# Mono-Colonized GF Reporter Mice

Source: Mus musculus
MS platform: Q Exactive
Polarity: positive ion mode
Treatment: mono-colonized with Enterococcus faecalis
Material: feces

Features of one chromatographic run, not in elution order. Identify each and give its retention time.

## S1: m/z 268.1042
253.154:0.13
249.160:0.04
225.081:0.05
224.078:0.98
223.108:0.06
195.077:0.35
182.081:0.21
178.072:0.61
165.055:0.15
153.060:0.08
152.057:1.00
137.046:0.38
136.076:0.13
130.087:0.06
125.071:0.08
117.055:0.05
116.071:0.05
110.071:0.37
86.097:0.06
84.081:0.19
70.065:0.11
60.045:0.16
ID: C10H14N5O4+; most likely C10H13N5O4 as [M+H]+. No structure assigned. Estimated probability 0.95. Retention time: 25 s.
Peak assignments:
60.045 C2H6NO+
70.065 C4H8N+
84.081 C5H10N+
110.071 C5H8N3+
116.071 C5H10NO2+
117.055 C5H9O3+
125.071 C6H9N2O+
130.087 C6H12NO2+
136.076 C8H10NO+
137.046 C5H5N4O+
152.057 C5H6N5O+
178.072 C7H8N5O+
195.077 C9H11N2O3+
224.078 C8H10N5O3+

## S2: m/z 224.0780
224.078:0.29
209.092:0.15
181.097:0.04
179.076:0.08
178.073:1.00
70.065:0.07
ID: Composition C8H10N5O3+; not identified further. Estimated probability 0.99. Retention time: 26 s.
Peak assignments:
70.065 C4H8N+
178.073 C7H8N5O+
224.078 precursor

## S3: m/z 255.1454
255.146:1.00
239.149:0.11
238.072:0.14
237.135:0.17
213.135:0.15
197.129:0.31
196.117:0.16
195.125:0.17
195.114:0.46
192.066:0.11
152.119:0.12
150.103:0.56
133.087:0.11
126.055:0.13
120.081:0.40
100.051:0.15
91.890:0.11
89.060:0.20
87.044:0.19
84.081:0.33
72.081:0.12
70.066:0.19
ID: C11H19N4O3+; most likely C11H18N4O3 as [M+H]+. No structure assigned. Class: Carboxylic acids and derivatives. Estimated probability 0.96. Retention time: 29 s.
Peak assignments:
70.066 C4H8N+
72.081 C4H10N+
84.081 C5H10N+
87.044 C4H7O2+
100.051 C3H6N3O+
120.081 C8H10N+
126.055 C6H8NO2+
150.103 C8H12N3+
152.119 C8H14N3+
195.114 C10H15N2O2+
195.125 C9H15N4O+
197.129 C10H17N2O2+
213.135 C9H17N4O2+
237.135 C11H17N4O2+
255.146 precursor
Ranked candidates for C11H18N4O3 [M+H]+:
0.11 CC(=O)NC(CCCNc1ncc(C)[nH]1)C(=O)O (in silico)
0.89 not listed

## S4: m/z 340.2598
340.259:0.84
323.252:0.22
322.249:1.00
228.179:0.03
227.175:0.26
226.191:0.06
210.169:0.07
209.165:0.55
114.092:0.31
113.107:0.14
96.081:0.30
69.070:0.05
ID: Composition C18H34N3O3+; not identified further. Class: Lactams. Estimated probability 0.99. Retention time: 141 s.
Peak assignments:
69.070 C5H9+
96.081 C6H10N+
113.107 C6H13N2+
114.092 C6H12NO+
209.165 C12H21N2O+
226.191 C12H24N3O+
227.175 C12H23N2O2+
322.249 C18H32N3O2+
340.259 precursor

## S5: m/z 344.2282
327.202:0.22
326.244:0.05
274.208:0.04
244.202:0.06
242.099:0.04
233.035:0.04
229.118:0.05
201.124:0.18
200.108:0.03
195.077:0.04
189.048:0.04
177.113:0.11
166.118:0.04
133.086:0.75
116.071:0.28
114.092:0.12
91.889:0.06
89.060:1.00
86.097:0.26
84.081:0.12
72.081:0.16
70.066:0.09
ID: Composition C14H34NO8+; not identified further. Class: Organooxygen compounds. Estimated probability 1.00. Retention time: 133 s.
Peak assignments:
89.060 C4H9O2+
133.086 C6H13O3+
177.113 C8H17O4+
327.202 C14H31O8+

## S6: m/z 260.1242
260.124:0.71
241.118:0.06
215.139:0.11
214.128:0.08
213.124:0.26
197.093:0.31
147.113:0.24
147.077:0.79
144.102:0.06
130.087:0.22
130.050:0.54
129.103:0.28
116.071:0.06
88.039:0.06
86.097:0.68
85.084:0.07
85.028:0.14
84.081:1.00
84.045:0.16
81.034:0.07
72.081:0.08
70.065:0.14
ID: C10H18N3O5+; most likely C10H17N3O5 as [M+H]+. No structure assigned. Class: Carboxylic acids and derivatives. Estimated probability 0.96. Retention time: 19 s.
Peak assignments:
70.065 C4H8N+
72.081 C4H10N+
81.034 C5H5O+
84.045 C4H6NO+
84.081 C5H10N+
85.028 C4H5O2+
86.097 C5H12N+
88.039 C3H6NO2+
116.071 C5H10NO2+
129.103 C6H13N2O+
130.050 C5H8NO3+
130.087 C6H12NO2+
144.102 C7H14NO2+
147.077 C5H11N2O3+
147.113 C6H15N2O2+
197.093 C9H13N2O3+
260.124 precursor

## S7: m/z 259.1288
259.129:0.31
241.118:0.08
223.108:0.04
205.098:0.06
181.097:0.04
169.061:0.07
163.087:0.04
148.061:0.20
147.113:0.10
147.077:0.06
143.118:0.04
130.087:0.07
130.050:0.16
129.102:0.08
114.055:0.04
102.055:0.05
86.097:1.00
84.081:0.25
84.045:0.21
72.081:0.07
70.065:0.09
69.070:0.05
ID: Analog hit: Leu-Glu | CC(C)CC(N)C(=O)NC(CCC(=O)O)C(=O)O | [M+H]+ | delta -2.0157 | -H2. (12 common, 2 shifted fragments) So [M+H]+ of C11H18N2O5. Treat the relationship as a lead only. Retention time: 21 s.
Peak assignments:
69.070 C5H9+
70.065 C4H8N+
72.081 C4H10N+
84.045 C4H6NO+
84.081 C5H10N+
86.097 C5H12N+
102.055 C4H8NO2+
114.055 C5H8NO2+
129.102 C6H13N2O+
130.050 C5H8NO3+
130.087 C6H12NO2+
143.118 C7H15N2O+
147.077 C5H11N2O3+
147.113 C6H15N2O2+
148.061 C5H10NO4+
241.118 C11H17N2O4+
259.129 precursor

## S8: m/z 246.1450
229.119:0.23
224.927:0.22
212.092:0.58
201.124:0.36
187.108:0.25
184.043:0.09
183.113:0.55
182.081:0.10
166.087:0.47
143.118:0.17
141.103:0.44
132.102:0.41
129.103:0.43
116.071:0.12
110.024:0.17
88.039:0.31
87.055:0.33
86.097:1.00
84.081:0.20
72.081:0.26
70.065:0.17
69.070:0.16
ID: C10H20N3O4+; most likely C10H19N3O4 as [M+H]+. No structure assigned. Class: Carboxylic acids and derivatives. Estimated probability 0.96. Retention time: 33 s.
Peak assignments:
69.070 C5H9+
70.065 C4H8N+
72.081 C4H10N+
84.081 C5H10N+
86.097 C5H12N+
87.055 C3H7N2O+
88.039 C3H6NO2+
110.024 C5H4NO2+
116.071 C5H10NO2+
129.103 C6H13N2O+
132.102 C6H14NO2+
141.103 C7H13N2O+
143.118 C7H15N2O+
166.087 C9H12NO2+
182.081 C9H12NO3+
183.113 C9H15N2O2+
187.108 C8H15N2O3+
201.124 C9H17N2O3+
229.119 C10H17N2O4+

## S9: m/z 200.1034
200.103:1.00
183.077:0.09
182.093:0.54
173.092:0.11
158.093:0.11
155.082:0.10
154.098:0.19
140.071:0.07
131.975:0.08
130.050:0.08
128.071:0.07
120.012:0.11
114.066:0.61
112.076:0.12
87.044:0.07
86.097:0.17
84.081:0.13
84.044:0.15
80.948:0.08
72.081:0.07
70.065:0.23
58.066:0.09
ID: Composition C8H14N3O3+; not identified further. Estimated probability 0.99. Retention time: 20 s.
Peak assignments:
58.066 C3H8N+
70.065 C4H8N+
72.081 C4H10N+
84.044 C4H6NO+
84.081 C5H10N+
86.097 C5H12N+
87.044 C4H7O2+
112.076 C6H10NO+
114.066 C4H8N3O+
128.071 C6H10NO2+
130.050 C5H8NO3+
140.071 C7H10NO2+
154.098 C7H12N3O+
155.082 C7H11N2O2+
158.093 C6H12N3O2+
173.092 C7H13N2O3+
182.093 C8H12N3O2+
183.077 C8H11N2O3+
200.103 precursor

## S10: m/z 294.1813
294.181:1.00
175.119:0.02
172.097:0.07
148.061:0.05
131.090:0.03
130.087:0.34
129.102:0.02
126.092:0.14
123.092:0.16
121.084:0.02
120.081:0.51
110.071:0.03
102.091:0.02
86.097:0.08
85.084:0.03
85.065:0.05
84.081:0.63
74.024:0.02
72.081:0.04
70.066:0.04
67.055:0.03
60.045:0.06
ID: Tentative composition C15H24N3O3+. Class: Carboxylic acids and derivatives. Estimated probability 0.66. Retention time: 31 s.
Peak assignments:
60.045 C2H6NO+
67.055 C5H7+
70.066 C4H8N+
72.081 C4H10N+
84.081 C5H10N+
85.065 C5H9O+
86.097 C5H12N+
110.071 C5H8N3+
120.081 C8H10N+
123.092 C7H11N2+
126.092 C7H12NO+
130.087 C6H12NO2+
172.097 C8H14NO3+
294.181 precursor
